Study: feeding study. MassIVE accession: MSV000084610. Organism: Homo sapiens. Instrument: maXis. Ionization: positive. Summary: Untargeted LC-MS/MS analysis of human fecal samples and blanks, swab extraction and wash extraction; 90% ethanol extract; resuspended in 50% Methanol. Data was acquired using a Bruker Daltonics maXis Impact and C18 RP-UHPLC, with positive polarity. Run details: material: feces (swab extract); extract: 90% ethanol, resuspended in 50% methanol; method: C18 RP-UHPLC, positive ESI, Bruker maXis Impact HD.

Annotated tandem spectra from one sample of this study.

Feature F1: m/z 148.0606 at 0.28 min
61.0118 43
67.0546 25
70.0307 25
84.0450 999 C4H6NO+ (loss of CH2O2 + H2O)
84.0810 285
85.0295 54 C4H5O2+ (loss of CH5NO2)
85.0500 36
86.0613 23
88.0395 142 C3H6NO2+ (loss of C2H4O2)
94.0649 23
100.0762 159
102.0541 47 C4H8NO2+ (loss of CH2O2)
104.0522 37
133.0345 25
What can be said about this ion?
[M+H]+ of C5H9NO4: glutamic acid, NC(CCC(=O)O)C(=O)O. Likely class: Carboxylic acids and derivatives.
Structure candidates for C5H9NO4 [M+H]+, most likely first: glutamic acid, NC(CCC(=O)O)C(=O)O (0.95) | something else (0.05)

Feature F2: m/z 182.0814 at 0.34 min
77.0393 43 C6H5+ phenyl
91.0548 999 C7H7+ benzyl/tropylium
92.0576 61
95.0495 408 C6H7O+ from *c1ccc(O)cc1
105.0449 38
107.0495 166 C7H7O+ hydroxybenzyl
118.0649 60 C8H8N+ (loss of CH2O2 + H2O)
119.0496 548 C8H7O+ (loss of CH5NO2)
120.0513 49
123.0442 400 C7H7O2+ (loss of C2H5NO)
136.0758 495 C8H10NO+ tyrosine immonium
137.0788 43
147.0443 50 C9H7O2+ (loss of H2O + NH3)
148.0394 276
Annotation?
Tyrosine, C9H11NO3, [M+H]+, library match (level 2). SMILES NC(Cc1ccc(O)cc1)C(=O)O. Compound class: Organic acids and derivatives / Carboxylic acids and derivatives.

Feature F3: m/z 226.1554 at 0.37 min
70.0659 136 C4H8N+ (loss of C7H12N2O2)
84.0815 182 C5H10N+ (loss of C6H10N2O2)
98.0604 38
112.0761 58 C6H10NO+ (loss of C5H10N2O)
125.0713 999 C6H9N2O+ (loss of C5H11NO)
126.0758 63
136.1124 36
153.0669 98 C7H9N2O2+ (loss of C4H11N)
154.0738 550 C7H10N2O2+•
155.0778 41
181.1342 182 C10H17N2O+ (loss of CH3NO)
209.1285 984 C11H17N2O2+ (loss of NH3)
210.1309 102
226.1548 64 C11H20N3O2+ (precursor)
Best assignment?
Ion C11H20N3O2+, likely [M+H]+ of C11H19N3O2; structure open. Likely class: Carboxylic acids and derivatives.
Structure candidates for C11H19N3O2 [M+H]+, most likely first: NCCCCC1NC(=O)C2CCCN2C1=O (0.30) | something else (0.70)

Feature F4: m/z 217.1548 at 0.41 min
70.0653 191 C4H8N+ (loss of C6H13NO3)
72.0816 999 C4H10N+ (loss of C6H11NO3)
84.0811 246 C5H10N+ (loss of C5H11NO3)
85.0285 73 C4H5O2+ (loss of C6H16N2O)
91.0541 48 C7H7+ (loss of C3H14N2O3)
110.0706 41
112.0759 39
114.0913 59 C6H12NO+ (loss of C4H9NO2)
116.0707 374 C5H10NO2+ (loss of C5H11NO)
118.0865 40 C5H12NO2+ (loss of C5H9NO)
120.0825 42
123.0809 38
172.1319 39
173.0721 50
Annotation?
Ion C10H21N2O3+, likely [M+H]+ of C10H20N2O3; structure open. Likely class: Carboxylic acids and derivatives.
Structure candidates for C10H20N2O3 [M+H]+, most likely first: Valylvaline, CC(C)C(N)C(=O)NC(C(=O)O)C(C)C (0.16) | something else (0.84)

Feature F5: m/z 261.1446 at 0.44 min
84.0448 102 C4H6NO+ (loss of C7H15NO4)
84.0818 278 C5H10N+ (loss of C6H11NO5)
86.0962 281 C5H12N+ (loss of C6H9NO5)
98.0967 375 C6H12N+ (loss of C5H9NO5)
110.0714 199
114.0896 100
120.0806 242 C8H10N+ (loss of C3H11NO5)
128.1074 999 C7H14NO+ (loss of C4H7NO4)
130.0856 141 C6H12NO2+ (loss of C5H9NO3)
144.1022 793 C7H14NO2+ (loss of C4H7NO3)
144.1395 209 C8H18NO+ (loss of C3H3NO4)
148.0612 129 C5H10NO4+ (loss of C6H11NO)
160.0766 231 C10H10NO+ (loss of CH11NO4)
195.1132 121 C10H15N2O2+ (loss of CH6O3)
Which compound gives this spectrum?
Ion C11H21N2O5+, likely [M+H]+ of C11H20N2O5; structure open. Likely class: Carboxylic acids and derivatives.

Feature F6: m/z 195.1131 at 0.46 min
70.0663 242 C4H8N+ (loss of C6H7NO2)
84.0814 161 C5H10N+ (loss of C5H5NO2)
97.0762 244 C5H9N2+ (loss of C5H6O2)
98.0609 462 C5H8NO+ (loss of C5H7NO)
107.0500 164 C7H7O+ (loss of C3H8N2O)
120.0810 245 C8H10N+ (loss of C2H5NO2)
122.0968 302 C8H12N+ (loss of C2H3NO2)
125.0721 567 C6H9N2O+ (loss of C4H6O)
135.0451 196 C8H7O2+ (loss of C2H8N2)
150.0926 118 C9H12NO+ (loss of CH3NO)
154.0726 199
167.1183 736 C9H15N2O+ (loss of CO)
168.1227 134
195.1136 999 C10H15N2O2+ (precursor)
What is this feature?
Ion formula C10H15N2O2+; adduct and structure open. Likely class: Carboxylic acids and derivatives.

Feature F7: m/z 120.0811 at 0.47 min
65.0397 49 C5H5+ (loss of C3H5N)
77.0393 437 C6H5+ (loss of C2H5N)
91.0549 452 C7H7+ (loss of CH3N)
92.0591 80
93.0704 33
95.0494 150
102.0463 86
103.0544 999 C8H7+ (loss of NH3)
104.0569 152
105.0456 182
117.0576 31
118.0654 121
120.0810 173 C8H10N+ (precursor)
Which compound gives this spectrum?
Ion formula C8H10N+; adduct and structure open.

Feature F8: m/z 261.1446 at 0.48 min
84.0449 81 C4H6NO+ (loss of C7H15NO4)
84.0815 294 C5H10N+ (loss of C6H11NO5)
86.0968 423 C5H12N+ (loss of C6H9NO5)
98.0972 347 C6H12N+ (loss of C5H9NO5)
110.0713 236
111.0546 149 C5H7N2O+ (loss of C6H14O4)
120.0818 181 C8H10N+ (loss of C3H11NO5)
126.1277 87 C8H16N+ (loss of C3H5NO5)
128.1077 712 C7H14NO+ (loss of C4H7NO4)
130.0871 89 C6H12NO2+ (loss of C5H9NO3)
144.1024 999 C7H14NO2+ (loss of C4H7NO3)
144.1382 280 C8H18NO+ (loss of C3H3NO4)
148.0618 110 C5H10NO4+ (loss of C6H11NO)
157.0612 171 C6H9N2O3+ (loss of C5H12O2)
Identity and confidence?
Ion C11H21N2O5+, likely [M+H]+ of C11H20N2O5; structure open. Likely class: Carboxylic acids and derivatives.

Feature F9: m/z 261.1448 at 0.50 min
84.0446 221 C4H6NO+ (loss of C7H15NO4)
84.0810 158 C5H10N+ (loss of C6H11NO5)
86.0972 547 C5H12N+ (loss of C6H9NO5)
98.0965 360 C6H12N+ (loss of C5H9NO5)
111.0566 132 C5H7N2O+ (loss of C6H14O4)
120.0816 184 C8H10N+ (loss of C3H11NO5)
128.1065 365 C7H14NO+ (loss of C4H7NO4)
130.0866 89 C6H12NO2+ (loss of C5H9NO3)
132.1006 89
144.1023 999 C7H14NO2+ (loss of C4H7NO3)
144.1386 195 C8H18NO+ (loss of C3H3NO4)
157.0596 100
196.1459 87
197.1295 105 C10H17N2O2+ (loss of CH2O2 + H2O)
Which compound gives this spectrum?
Ion C11H21N2O5+, likely [M+H]+ of C11H20N2O5; structure open. Likely class: Carboxylic acids and derivatives.

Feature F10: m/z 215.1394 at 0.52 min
70.0661 420 C4H8N+ (loss of C6H11NO3)
72.0819 447 C4H10N+ (loss of C6H9NO3)
79.0548 41
84.0818 88 C5H10N+ (loss of C5H9NO3)
86.0965 136 C5H12N+ (loss of C5H7NO3)
91.0538 32
97.0778 67
102.0549 108
110.0688 61
114.0901 35
116.0705 999 C5H10NO2+ (loss of C5H9NO)
118.0640 35
120.0800 38
123.0789 34
What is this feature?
C10H18N2O3, [M+H]+: Valylproline or an isomer (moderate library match). CC(C)C(N)C(=O)N1CCCC1C(=O)O. Belongs to Organic acids and derivatives > Carboxylic acids and derivatives.

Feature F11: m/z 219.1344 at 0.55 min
72.0817 152 C4H10N+ (loss of C5H9NO4)
86.0971 999 C5H12N+ (loss of C4H7NO4)
87.0995 38
91.0509 47 C2H7N2O2+ (loss of C7H12O2)
107.0486 164 C7H7O+ (loss of C2H12N2O3)
110.0718 37
115.0545 51
128.1063 72 C7H14NO+ (loss of C2H5NO3)
130.0659 51 C9H8N+ (loss of H11NO4)
132.1029 227 C6H14NO2+ (loss of C3H5NO2)
136.0777 37
158.0587 83
173.1309 68
217.1064 218
Identity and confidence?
Ion C9H19N2O4+, likely [M+H]+ of C9H18N2O4; structure open. Likely class: Carboxylic acids and derivatives.
Structure candidates for C9H18N2O4 [M+H]+, most likely first: Serylleucine, CC(C)CC(NC(=O)C(N)CO)C(=O)O (0.30) | Ser-Ile, CCC(C)C(NC(=O)C(N)CO)C(=O)O (0.06) | something else (0.64)

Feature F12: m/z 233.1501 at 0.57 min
74.0607 956 C3H8NO+ (loss of C7H13NO3)
84.0819 480 C5H10N+ (loss of C5H11NO4)
86.0970 999 C5H12N+ (loss of C5H9NO4)
115.0563 100
120.0807 323 C8H10N+ (loss of C2H11NO4)
126.0929 107 C7H12NO+ (loss of C3H9NO3)
130.0647 106 C9H8N+ (loss of CH13NO4)
132.0811 224 C9H10N+ (loss of CH11NO4)
132.1018 275 C6H14NO2+ (loss of C4H7NO2)
142.1245 173
144.0811 770 C10H10N+ (loss of H11NO4)
187.0867 159
187.1444 144 C9H19N2O2+ (loss of CH2O2)
207.1135 105
Which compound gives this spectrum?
Ion C10H21N2O4+, likely [M+H]+ of C10H20N2O4; structure open. Likely class: Carboxylic acids and derivatives.
Structure candidates for C10H20N2O4 [M+H]+, most likely first: Thr-Ile, CCC(C)C(NC(=O)C(N)C(C)O)C(=O)O (0.17) | Threonylleucine, CC(C)CC(NC(=O)C(N)C(C)O)C(=O)O (0.06) | something else (0.77)

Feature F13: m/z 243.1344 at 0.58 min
70.0666 199
84.0448 999 C4H6NO+ (loss of C7H13NO3)
84.0819 446 C5H10N+ (loss of C6H9NO4)
86.0970 811 C5H12N+ (loss of C6H7NO4)
110.0237 290 C5H4NO2+ (loss of C6H15NO2)
113.1074 224 C6H13N2+ (loss of C5H6O4)
128.1074 489 C7H14NO+ (loss of C4H5NO3)
132.1029 221 C6H14NO2+ (loss of C5H5NO2)
141.0660 228 C6H9N2O2+ (loss of C5H10O2)
141.1028 399 C7H13N2O+ (loss of C4H6O3)
151.1235 303 C9H15N2+ (loss of C2H4O4)
166.0853 182
197.1301 335 C10H17N2O2+ (loss of CH2O2)
215.1416 159
Which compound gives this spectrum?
Ion C11H19N2O4+, likely [M+H]+ of C11H18N2O4; structure open. Likely class: Carboxylic acids and derivatives.

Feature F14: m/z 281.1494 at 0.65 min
70.0660 45 C4H8N+
84.0811 36
91.0548 243 C7H7+ (loss of C7H14N2O4)
92.0576 24
107.0500 24
116.0701 96 C5H10NO2+ (loss of C9H11NO2)
118.0638 32
119.0498 249 C8H7O+ (loss of C6H14N2O3)
120.0535 27
123.0796 100 C8H11O+ (loss of C6H10N2O3)
136.0757 999 C8H10NO+ (loss of C6H11NO3)
137.0798 86
146.0595 28
165.0555 33 C9H9O3+ (loss of C5H12N2O)
What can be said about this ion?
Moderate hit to Tyrosyl-Valine, CC(C)C(NC(=O)C(N)Cc1ccc(O)cc1)C(=O)O; C14H20N2O4 as [M+H]+. The formula is firmer than the structure. Class: Carboxylic acids and derivatives.

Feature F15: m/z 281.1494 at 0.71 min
70.0660 39 C4H8N+
84.0818 29
91.0551 212 C7H7+ (loss of C7H14N2O4)
107.0503 21
109.0653 32
116.0713 81 C5H10NO2+ (loss of C9H11NO2)
118.0655 32
119.0491 263 C8H7O+ (loss of C6H14N2O3)
121.0647 25 C8H9O+ (loss of C6H12N2O3)
123.0794 66
136.0761 999 C8H10NO+ (loss of C6H11NO3)
137.0784 86
Best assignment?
Tentative: Tyrosyl-Valine (C14H20N2O4, [M+H]+), CC(C)C(NC(=O)C(N)Cc1ccc(O)cc1)C(=O)O, or a close isomer. Compound class: Organic acids and derivatives / Carboxylic acids and derivatives.

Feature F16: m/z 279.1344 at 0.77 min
70.0657 73 C4H8N+
84.0812 89 C5H10N+ (loss of C9H9NO4)
91.0549 216 C7H7+ (loss of C7H12N2O4)
110.0713 89
116.0713 246 C5H10NO2+ (loss of C9H9NO2)
119.0492 285 C8H7O+ (loss of C6H12N2O3)
120.0814 51 C8H10N+ (loss of C6H9NO4)
122.0714 35
123.0822 49
136.0759 999 C8H10NO+ (loss of C6H9NO3)
137.0791 85
144.0804 26
231.1125 25
259.1147 35
Best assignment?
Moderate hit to tyrosyl-proline, NC(Cc1ccc(O)cc1)C(=O)N1CCCC1C(=O)O; C14H18N2O4 as [M+H]+. The formula is firmer than the structure. Compound class: Organic acids and derivatives > Carboxylic acids and derivatives.

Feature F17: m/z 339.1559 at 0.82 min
84.0814 364 C5H10N+
112.1128 51 C7H14N+
120.0815 71 C8H10N+
121.0645 104 C8H9O+
130.0866 999 C6H12NO2+
130.1234 142 C7H16NO+
131.0886 38
135.0686 145 C8H9NO+•
136.0757 84 C8H10NO+
148.0758 562 C9H10NO+ (loss of C7H13NO5)
149.0783 89
165.0551 44 C9H9O3+ (loss of C7H14N2O3)
194.0809 668 C10H12NO3+ (loss of C6H11NO3)
195.0874 85 C7H15O6+ (loss of C9H8N2)
Identity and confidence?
Ion C16H23N2O6+, likely [M+H]+ of C16H22N2O6; structure open. Likely class: Carboxylic acids and derivatives.

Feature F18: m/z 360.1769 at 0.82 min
84.0460 74
84.0814 199 C5H10N+
86.0972 146 C5H12N+
100.1135 123 C6H14N+
110.0719 73 C5H8N3+
126.0906 98 C7H12NO+
128.1073 999 C7H14NO+
129.1043 143
185.0547 257
201.0851 79
203.0642 128
205.0815 113 C7H13N2O5+ (loss of C8H13NO2)
212.0919 75 C10H14NO4+ (loss of C5H12N2O3)
247.0903 86
Annotation?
Ion C15H26N3O7+, likely [M+H]+ of C15H25N3O7; structure open. Likely class: Polypeptides.

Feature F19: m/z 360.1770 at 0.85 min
70.0656 66 C4H8N+
84.0803 54 C5H10N+
86.0973 175 C5H12N+
126.0906 62 C7H12NO+
128.1071 999 C7H14NO+
129.1085 139
130.0862 54 C6H12NO2+
132.1030 81 C6H14NO2+
141.1037 61 C7H13N2O+
159.0770 63 C6H11N2O3+
185.0553 104 C7H9N2O4+ (loss of C8H17NO3)
201.0891 49 C8H13N2O4+ (loss of C7H13NO3)
205.0830 79 C7H13N2O5+ (loss of C8H13NO2)
247.0932 70 C9H15N2O6+ (loss of C6H11NO)
Best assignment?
Ion C15H26N3O7+, likely [M+H]+ of C15H25N3O7; structure open. Likely class: Polypeptides.

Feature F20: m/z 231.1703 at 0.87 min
69.0713 109 C5H9+ (loss of C6H14N2O3)
70.0661 255 C4H8N+ (loss of C7H15NO3)
72.0815 759 C4H10N+ (loss of C7H13NO3)
82.0666 23
84.0454 21
84.0819 97 C5H10N+ (loss of C6H13NO3)
85.0276 36
86.0968 999 C5H12N+ (loss of C6H11NO3)
87.0989 79
96.0799 25
98.0973 26
116.0707 489 C5H10NO2+ (loss of C6H13NO)
120.0795 27
132.1028 82 C6H14NO2+ (loss of C5H9NO)
What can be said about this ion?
Ion C11H23N2O3+, likely [M+H]+ of C11H22N2O3; structure open. Likely class: Carboxylic acids and derivatives.

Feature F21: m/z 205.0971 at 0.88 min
91.0547 76 C7H7+ (loss of C4H6N2O2)
115.0541 190 C9H7+ (loss of C2H6N2O2)
117.0592 128
118.0654 999 C8H8N+ from *c1c[nH]c2ccccc12
119.0680 82
130.0652 150 C9H8N+ indolylmethyl (quinolinium)
132.0805 239 C9H10N+ from *Cc1c[nH]c2ccccc12
142.0651 202 C10H8N+ (loss of CH5NO2)
143.0729 443 C10H9N+•
144.0807 414 C10H10N+ (loss of CH3NO2)
146.0604 834 C9H8NO+ (loss of C2H5NO)
159.0917 122 C10H11N2+ tryptophan immonium
170.0602 158 C11H8NO+ (loss of H2O + NH3)
188.0712 110 C11H10NO2+ (loss of NH3)
Best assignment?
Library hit: Tryptophan; C11H12N2O2; [M+H]+; c1cccc2c(CC(N)C(=O)O)c[nH]c12. Regioisomers cannot be ruled out by MS2. (Indoles and derivatives)

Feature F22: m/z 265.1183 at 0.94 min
91.0525 37
103.0545 38
105.0707 117 C8H9+ (loss of C5H8N2O4)
115.0555 22
117.0572 53
120.0807 260 C8H10N+ (loss of C5H7NO4)
121.0835 23
130.0657 111 C9H8N+ (loss of C4H9NO4)
132.0809 999 C9H10N+ (loss of C4H7NO4)
133.0840 57
144.0815 29
150.0913 73 C9H12NO+ (loss of C4H5NO3)
162.0921 43 C10H12NO+ (loss of C3H5NO3)
178.0866 72 C10H12NO2+ (loss of C3H5NO2)
Identity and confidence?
Ion C13H17N2O4+, likely [M+H]+ of C13H16N2O4; structure open. Likely class: Carboxylic acids and derivatives.

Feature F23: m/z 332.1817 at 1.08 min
84.0802 157 C5H10N+
86.0966 501 C5H12N+
100.0389 166 C4H6NO2+
102.0555 162 C4H8NO2+
128.1064 232 C7H14NO+
130.0653 201 C9H8N+
142.0866 292 C7H12NO2+ (loss of C7H14N2O4)
157.0609 579 C6H9N2O3+ (loss of C8H17NO3)
158.0600 323 C10H8NO+ (loss of C4H18N2O5)
159.0922 162 C10H11N2+ (loss of C4H15NO6)
175.0868 452 C10H11N2O+ (loss of C4H15NO5)
185.1287 202 C9H17N2O2+ (loss of C5H9NO4)
187.1081 999 C8H15N2O3+ (loss of C6H11NO3)
221.0908 220
What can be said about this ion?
Ion C14H26N3O6+, likely [M+H]+ of C14H25N3O6; structure open.

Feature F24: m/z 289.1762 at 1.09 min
69.0720 45
72.0802 50 C4H10N+
76.0416 34
84.0802 35
86.0608 26
98.0966 258 C6H12N+ (loss of C7H13NO5)
110.0732 22
120.0823 116 C8H10N+ (loss of C5H15NO5)
123.0811 24
130.0844 26
144.1022 999 C7H14NO2+ (loss of C6H11NO3)
145.1040 70
146.0587 32
148.0757 54 C9H10NO+ (loss of C4H15NO4)
What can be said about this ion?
Ion C13H25N2O5+, likely [M+H]+ of C13H24N2O5; structure open. Likely class: Carboxylic acids and derivatives.
Structure candidates for C13H24N2O5 [M+H]+, most likely first: CCC(C)C(NCC(=O)O)C(=O)NC(C(=O)O)C(C)C (in silico) (0.06) | CCC(C)C(NCC(=O)NC(C(=O)O)C(C)C)C(=O)O (in silico) (0.04) | something else (0.90)

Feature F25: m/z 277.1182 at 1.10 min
91.0546 454 C7H7+ (loss of C7H10N2O4)
120.0811 999 C8H10N+ (loss of C6H7NO4)
130.0661 763 C9H8N+ (loss of C5H9NO4)
132.0808 442 C9H10N+ (loss of C5H7NO4)
144.0791 662
156.0816 555 C11H10N+ (loss of C3H7NO4)
158.0966 430 C11H12N+ (loss of C3H5NO4)
159.0925 506 C10H11N2+ (loss of C4H6O4)
160.0762 514 C10H10NO+ (loss of C4H7NO3)
168.0814 311 C12H10N+ (loss of C2H7NO4)
170.0967 536 C12H12N+ (loss of C2H5NO4)
202.0855 558 C12H12NO2+ (loss of C2H5NO2)
259.1442 414
275.1119 481
Identity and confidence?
Ion C14H17N2O4+, likely [M+H]+ of C14H16N2O4; structure open.

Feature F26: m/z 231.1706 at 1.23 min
70.0663 431 C4H8N+ (loss of C7H15NO3)
72.0810 999 C4H10N+ (loss of C7H13NO3)
84.0810 56 C5H10N+ (loss of C6H13NO3)
86.0970 727 C5H12N+ (loss of C6H11NO3)
87.1004 55
97.0637 55
103.0547 69
109.1017 53 C8H13+ (loss of C3H10N2O3)
113.1074 79
116.0708 919 C5H10NO2+ (loss of C6H13NO)
117.0726 58
132.1019 161 C6H14NO2+ (loss of C5H9NO)
141.1043 53
186.0925 60
What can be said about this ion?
Level 3: related to the [M+H]+ ion of Leucylproline, CC(C)CC(N)C(=O)N1CCCC1C(=O)O, with +H2 (+2.0157 Da). Ion C11H23N2O3+, neutral C11H22N2O3. The formula is firmer than the structure.

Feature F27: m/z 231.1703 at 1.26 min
69.0724 55
70.0662 431 C4H8N+ (loss of C7H15NO3)
72.0812 912 C4H10N+ (loss of C7H13NO3)
84.0811 115 C5H10N+ (loss of C6H13NO3)
86.0974 565 C5H12N+ (loss of C6H11NO3)
87.1000 86
95.0573 39
113.1088 40 C6H13N2+ (loss of C5H10O3)
116.0707 999 C5H10NO2+ (loss of C6H13NO)
117.0754 45
120.0810 60 C8H10N+ (loss of C3H13NO3)
132.1013 89 C6H14NO2+ (loss of C5H9NO)
138.0924 44 C8H12NO+ (loss of C3H11NO2)
141.1054 39
Which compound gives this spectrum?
Ion C11H23N2O3+, likely [M+H]+ of C11H22N2O3; structure open. Likely class: Carboxylic acids and derivatives.

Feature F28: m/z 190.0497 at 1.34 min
89.0395 79 C7H5+ (loss of C3H3NO3)
116.0500 265 C8H6N+ (loss of C2H2O3)
117.0537 27
144.0448 381 C9H6NO+ (loss of CH2O2)
145.0464 48
162.0556 999 C9H8NO2+ (loss of CO)
163.0594 79
Identity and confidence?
C10H7NO3, seen as [M+H]+. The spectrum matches Kynurenic acid, O=C(O)c1cc(O)c2ccccc2n1 (MSI level 2). Alternative with the same formula: 1-oxo-1,2-dihydroisoquinoline-3-carboxylic acid (O=C(O)c1cc2ccccc2c(=O)[nH]1). (Organoheterocyclic compounds / Quinolines and derivatives)

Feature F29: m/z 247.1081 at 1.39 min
129.0701 301 C10H9+ (loss of C3H6N2O3)
130.0667 118 C9H8N+ (loss of C4H7NO3)
131.0737 72
132.0806 99 C9H10N+ (loss of C4H5NO3)
144.0810 167 C10H10N+ (loss of C3H5NO3)
146.0606 110 C9H8NO+ (loss of C4H7NO2)
156.0815 999 C11H10N+ (loss of C2H5NO3)
157.0845 102
160.0762 66 C10H10NO+ (loss of C3H5NO2)
168.0811 61 C12H10N+ (loss of CH5NO3)
170.0603 142 C11H8NO+ (loss of C2H7NO2)
174.0914 70 C11H12NO+ (loss of C2H3NO2)
184.0750 85 C12H10NO+ (loss of CH5NO2)
188.0711 62 C11H10NO2+ (loss of C2H5NO)
What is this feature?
Ion C13H15N2O3+, likely [M+H]+ of C13H14N2O3; structure open.
Structure candidates for C13H14N2O3 [M+H]+, most likely first: O=C(O)C1Cc2c([nH]c3ccccc23)C(CO)N1 (0.38) | 3-(2-acetyl-1H-indol-3-yl)-2-aminopropanoic acid, CC(=O)c1[nH]c2ccccc2c1CC(N)C(=O)O (0.04) | 3-(3-acetylindol-3-yl)-2-aminopropanoic acid, CC(=O)C1(CC(N)C(=O)O)C=Nc2ccccc21 (0.03) | something else (0.55)

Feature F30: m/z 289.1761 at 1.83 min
67.0547 31
84.0809 423 C5H10N+
85.0843 51
95.0507 32
102.0561 27
110.0707 39
120.0831 31
123.0820 43 C8H11O+ (loss of C5H14N2O4)
130.0864 999 C6H12NO2+ (loss of C7H13NO3)
131.0872 28
139.0382 46 C7H7O3+ (loss of C6H18N2O2)
144.1016 146 C7H14NO2+ (loss of C6H11NO3)
144.1390 124 C8H18NO+ (loss of C5H7NO4)
185.0603 31
Best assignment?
Ion C13H25N2O5+, likely [M+H]+ of C13H24N2O5; structure open. Likely class: Carboxylic acids and derivatives.

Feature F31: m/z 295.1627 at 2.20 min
84.0819 31
86.0971 28
91.0543 175 C7H7+
92.0578 25
119.0492 181 C8H7O+ (loss of C7H16N2O3)
123.0418 23
123.0792 33
136.0760 999 C8H10NO+ (loss of C7H13NO3)
137.0784 121
203.0824 23
237.1081 34
293.1361 39
What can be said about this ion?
H-Tyr-Leu-OH, CC(C)CC(NC(=O)C(N)Cc1ccc(O)cc1)C(=O)O or a close isomer (C15H22N2O4, [M+H]+). Likely class: Carboxylic acids and derivatives.
Structure candidates for C15H22N2O4 [M+H]+, most likely first: H-Tyr-Leu-OH, CC(C)CC(NC(=O)C(N)Cc1ccc(O)cc1)C(=O)O (0.35) | H-Tyr-Ile-OH, CCC(C)C(NC(=O)C(N)Cc1ccc(O)cc1)C(=O)O (0.09) | something else (0.56)

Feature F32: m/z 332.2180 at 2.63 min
84.0816 58 C5H10N+
86.0971 124 C5H12N+
110.0958 164 C7H12N+
112.1114 131 C7H14N+
120.0809 120 C8H10N+
127.1238 208 C7H15N2+
130.0665 49 C9H8N+
137.0602 53 C8H9O2+ (loss of C7H21N3O3)
144.1028 122 C7H14NO2+ (loss of C8H16N2O3)
173.1279 999 C8H17N2O2+ (loss of C7H13NO3)
174.1302 137
187.1078 46 C8H15N2O3+ (loss of C7H15NO2)
187.1454 102 C9H19N2O2+ (loss of C6H11NO3)
201.1300 44
Annotation?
Ion C15H30N3O5+, likely [M+H]+ of C15H29N3O5; structure open. Likely class: Carboxylic acids and derivatives.

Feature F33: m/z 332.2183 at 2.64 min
70.0653 38
84.0449 33
86.0970 180 C5H12N+
98.0980 47
110.0969 196 C7H12N+
112.1115 128 C7H14N+
120.0815 60 C8H10N+
127.1229 190 C7H15N2+
144.1020 39
156.1027 42 C8H14NO2+ (loss of C7H16N2O3)
173.1290 999 C8H17N2O2+ (loss of C7H13NO3)
174.1286 63 C12H16N+ (loss of C3H14N2O5)
187.1454 87 C9H19N2O2+ (loss of C6H11NO3)
188.0689 58
Identity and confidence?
Ion C15H30N3O5+, likely [M+H]+ of C15H29N3O5; structure open. Likely class: Carboxylic acids and derivatives.
